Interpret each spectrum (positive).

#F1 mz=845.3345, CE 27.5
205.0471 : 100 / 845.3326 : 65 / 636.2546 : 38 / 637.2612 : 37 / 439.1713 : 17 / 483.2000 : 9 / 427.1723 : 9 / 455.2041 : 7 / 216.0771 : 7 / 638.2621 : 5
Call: No confident match or formula.

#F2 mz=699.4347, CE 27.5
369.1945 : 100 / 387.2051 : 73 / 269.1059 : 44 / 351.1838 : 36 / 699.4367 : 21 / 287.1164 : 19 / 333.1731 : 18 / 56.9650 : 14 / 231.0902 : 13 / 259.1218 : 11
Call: Unknown.

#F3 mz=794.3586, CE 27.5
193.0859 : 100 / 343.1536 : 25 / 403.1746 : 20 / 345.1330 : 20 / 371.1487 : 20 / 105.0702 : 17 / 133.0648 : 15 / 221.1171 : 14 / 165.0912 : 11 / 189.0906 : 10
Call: No annotation.

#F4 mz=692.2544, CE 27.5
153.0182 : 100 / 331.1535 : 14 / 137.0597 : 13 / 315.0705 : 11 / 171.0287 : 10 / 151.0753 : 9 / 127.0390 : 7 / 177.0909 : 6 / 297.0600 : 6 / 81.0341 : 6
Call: C33H42NO15+; most likely C33H38O15 as [M+NH4]+. No structure assigned. (p = 0.97).
Peaks: m/z 331.1535 C19H23O5+ | m/z 315.0705 C13H15O9+ | m/z 297.0600 C13H13O8+ | m/z 177.0909 C11H13O2+ | m/z 171.0287 C7H7O5+ | m/z 153.0182 C7H5O4+ | m/z 151.0753 C9H11O2+ | m/z 137.0597 C8H9O2+ | m/z 127.0390 C6H7O3+ | m/z 81.0341 C5H5O+

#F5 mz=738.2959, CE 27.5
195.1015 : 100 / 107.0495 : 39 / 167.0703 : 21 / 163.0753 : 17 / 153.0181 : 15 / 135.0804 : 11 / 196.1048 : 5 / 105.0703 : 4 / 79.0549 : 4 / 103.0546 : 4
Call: C35H48NO16+; most likely C35H44O16 as [M+NH4]+. No structure assigned. (p = 0.98).
Peaks: m/z 195.1015 C11H15O3+ | m/z 167.0703 C9H11O3+ | m/z 163.0753 C10H11O2+ | m/z 153.0181 C7H5O4+ | m/z 135.0804 C9H11O+ | m/z 107.0495 C7H7O+ | m/z 105.0703 C8H9+ | m/z 79.0549 C6H7+

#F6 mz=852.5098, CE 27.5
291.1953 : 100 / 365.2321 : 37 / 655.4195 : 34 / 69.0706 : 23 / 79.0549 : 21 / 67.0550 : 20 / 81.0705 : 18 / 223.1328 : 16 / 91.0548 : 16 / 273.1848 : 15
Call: C45H74NO14+; most likely C45H70O14 as [M+NH4]+. No structure assigned. (p = 0.92).
Peaks: m/z 655.4195 C39H59O8+ | m/z 365.2321 C21H33O5+ | m/z 291.1953 C18H27O3+ | m/z 273.1848 C18H25O2+ | m/z 223.1328 C13H19O3+ | m/z 91.0548 C7H7+ | m/z 81.0705 C6H9+ | m/z 79.0549 C6H7+ | m/z 69.0706 C5H9+ | m/z 67.0550 C5H7+

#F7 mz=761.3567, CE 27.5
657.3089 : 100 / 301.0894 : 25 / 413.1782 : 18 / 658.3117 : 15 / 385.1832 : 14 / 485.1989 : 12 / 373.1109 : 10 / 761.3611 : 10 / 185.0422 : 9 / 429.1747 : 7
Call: Unassigned.

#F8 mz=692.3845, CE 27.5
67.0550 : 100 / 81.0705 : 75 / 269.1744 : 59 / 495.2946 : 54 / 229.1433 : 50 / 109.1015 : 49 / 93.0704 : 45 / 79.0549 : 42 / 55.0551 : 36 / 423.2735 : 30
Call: C33H58NO14+; most likely C33H54O14 as [M+NH4]+. No structure assigned. (p = 0.95).
Peaks: m/z 495.2946 C27H43O8+ | m/z 423.2735 C24H39O6+ | m/z 269.1744 C15H25O4+ | m/z 229.1433 C12H21O4+ | m/z 109.1015 C8H13+ | m/z 93.0704 C7H9+ | m/z 81.0705 C6H9+ | m/z 79.0549 C6H7+ | m/z 67.0550 C5H7+ | m/z 55.0551 C4H7+

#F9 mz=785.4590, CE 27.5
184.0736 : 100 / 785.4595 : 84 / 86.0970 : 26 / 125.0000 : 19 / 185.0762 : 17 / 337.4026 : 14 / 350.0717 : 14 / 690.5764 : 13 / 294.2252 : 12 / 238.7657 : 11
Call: Unassigned.

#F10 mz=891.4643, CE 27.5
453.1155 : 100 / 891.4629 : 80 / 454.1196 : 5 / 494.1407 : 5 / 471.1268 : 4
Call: Unknown.

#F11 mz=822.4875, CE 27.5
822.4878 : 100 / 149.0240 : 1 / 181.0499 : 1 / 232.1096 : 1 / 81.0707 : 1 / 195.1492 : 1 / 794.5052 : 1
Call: Unassigned.

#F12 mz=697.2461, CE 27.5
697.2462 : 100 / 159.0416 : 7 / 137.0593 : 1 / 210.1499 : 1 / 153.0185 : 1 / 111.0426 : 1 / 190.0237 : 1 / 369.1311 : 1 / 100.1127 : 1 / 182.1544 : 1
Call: No annotation.

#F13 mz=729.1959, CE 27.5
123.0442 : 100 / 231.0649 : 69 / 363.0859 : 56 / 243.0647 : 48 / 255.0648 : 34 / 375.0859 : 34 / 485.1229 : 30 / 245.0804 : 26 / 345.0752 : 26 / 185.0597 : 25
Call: C42H33O12+; most likely C42H32O12 as [M+H]+. No structure assigned. Class: 2-arylbenzofuran flavonoids. (p = 0.95).
Peaks: m/z 485.1229 C28H21O8+ | m/z 375.0859 C22H15O6+ | m/z 363.0859 C21H15O6+ | m/z 345.0752 C21H13O5+ | m/z 255.0648 C15H11O4+ | m/z 245.0804 C14H13O4+ | m/z 243.0647 C14H11O4+ | m/z 231.0649 C13H11O4+ | m/z 185.0597 C12H9O2+ | m/z 123.0442 C7H7O2+

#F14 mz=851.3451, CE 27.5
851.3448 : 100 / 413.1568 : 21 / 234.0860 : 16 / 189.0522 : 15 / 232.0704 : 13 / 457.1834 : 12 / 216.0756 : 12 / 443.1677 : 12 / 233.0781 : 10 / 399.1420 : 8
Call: No annotation.

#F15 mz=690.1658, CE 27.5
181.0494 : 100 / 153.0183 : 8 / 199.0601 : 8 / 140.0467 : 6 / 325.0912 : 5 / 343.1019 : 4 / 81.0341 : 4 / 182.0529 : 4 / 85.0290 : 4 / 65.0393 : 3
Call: Unknown.

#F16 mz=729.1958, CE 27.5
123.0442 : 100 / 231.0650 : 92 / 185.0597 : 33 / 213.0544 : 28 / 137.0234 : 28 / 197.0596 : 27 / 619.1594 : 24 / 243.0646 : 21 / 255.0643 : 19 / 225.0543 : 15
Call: C42H33O12+; most likely C42H32O12 as [M+H]+. No structure assigned. Class: 2-arylbenzofuran flavonoids. (p = 0.97).
Peaks: m/z 619.1594 C36H27O10+ | m/z 243.0646 C14H11O4+ | m/z 231.0650 C13H11O4+ | m/z 225.0543 C14H9O3+ | m/z 213.0544 C13H9O3+ | m/z 197.0596 C13H9O2+ | m/z 185.0597 C12H9O2+ | m/z 137.0234 C7H5O3+ | m/z 123.0442 C7H7O2+

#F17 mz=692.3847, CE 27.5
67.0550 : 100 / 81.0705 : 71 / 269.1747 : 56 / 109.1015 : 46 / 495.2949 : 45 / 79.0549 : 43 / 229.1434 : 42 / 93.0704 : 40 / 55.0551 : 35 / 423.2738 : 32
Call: C33H58NO14+; most likely C33H54O14 as [M+NH4]+. No structure assigned. (p = 0.95).
Peaks: m/z 495.2949 C27H43O8+ | m/z 423.2738 C24H39O6+ | m/z 269.1747 C15H25O4+ | m/z 229.1434 C12H21O4+ | m/z 109.1015 C8H13+ | m/z 93.0704 C7H9+ | m/z 81.0705 C6H9+ | m/z 79.0549 C6H7+ | m/z 67.0550 C5H7+ | m/z 55.0551 C4H7+

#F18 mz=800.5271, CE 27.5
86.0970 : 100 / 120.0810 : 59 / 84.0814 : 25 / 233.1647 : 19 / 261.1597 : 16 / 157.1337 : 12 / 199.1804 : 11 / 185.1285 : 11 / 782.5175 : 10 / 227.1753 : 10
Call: C42H70N7O8+; most likely C42H69N7O8 as [M+H]+. No structure assigned. Class: Carboxylic acids and derivatives. (p = 0.95).
Peaks: m/z 782.5175 C42H68N7O7+ loss of H2O | m/z 261.1597 C15H21N2O2+ | m/z 233.1647 C14H21N2O+ | m/z 227.1753 C12H23N2O2+ | m/z 199.1804 C11H23N2O+ | m/z 185.1285 C9H17N2O2+ | m/z 157.1337 C8H17N2O+ | m/z 120.0810 C8H10N+ | m/z 86.0970 C5H12N+ | m/z 84.0814 C5H10N+

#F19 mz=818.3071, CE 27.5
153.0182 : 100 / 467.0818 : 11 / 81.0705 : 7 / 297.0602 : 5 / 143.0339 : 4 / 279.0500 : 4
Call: Unassigned.

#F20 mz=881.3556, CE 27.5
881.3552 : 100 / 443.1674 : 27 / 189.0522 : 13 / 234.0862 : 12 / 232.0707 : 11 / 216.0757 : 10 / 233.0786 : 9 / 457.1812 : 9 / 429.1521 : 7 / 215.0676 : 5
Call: Not annotated.

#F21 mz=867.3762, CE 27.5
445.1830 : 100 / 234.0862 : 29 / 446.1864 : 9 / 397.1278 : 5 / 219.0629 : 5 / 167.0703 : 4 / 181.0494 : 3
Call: The ion is C44H60NaO16+. (p = 0.94).
Peaks: m/z 445.1830 C22H30NaO8+ | m/z 397.1278 C22H21O7+ | m/z 234.0862 C11H15NaO4+• | m/z 219.0629 C10H12NaO4+ | m/z 167.0703 C9H11O3+

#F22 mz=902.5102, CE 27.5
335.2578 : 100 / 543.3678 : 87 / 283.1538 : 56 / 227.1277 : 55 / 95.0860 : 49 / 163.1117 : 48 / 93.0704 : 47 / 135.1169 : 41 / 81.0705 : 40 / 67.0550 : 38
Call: C45H76NO17+; most likely C45H72O17 as [M+NH4]+. No structure assigned. (p = 0.93).
Peaks: m/z 543.3678 C33H51O6+ | m/z 335.2578 C21H35O3+ | m/z 283.1538 C15H23O5+ | m/z 227.1277 C12H19O4+ | m/z 163.1117 C11H15O+ | m/z 135.1169 C10H15+ | m/z 95.0860 C7H11+ | m/z 93.0704 C7H9+ | m/z 81.0705 C6H9+ | m/z 67.0550 C5H7+

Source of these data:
Organism listed for the study: Callistemon rigidus
Mass spectrometer: Q Exactive
Study: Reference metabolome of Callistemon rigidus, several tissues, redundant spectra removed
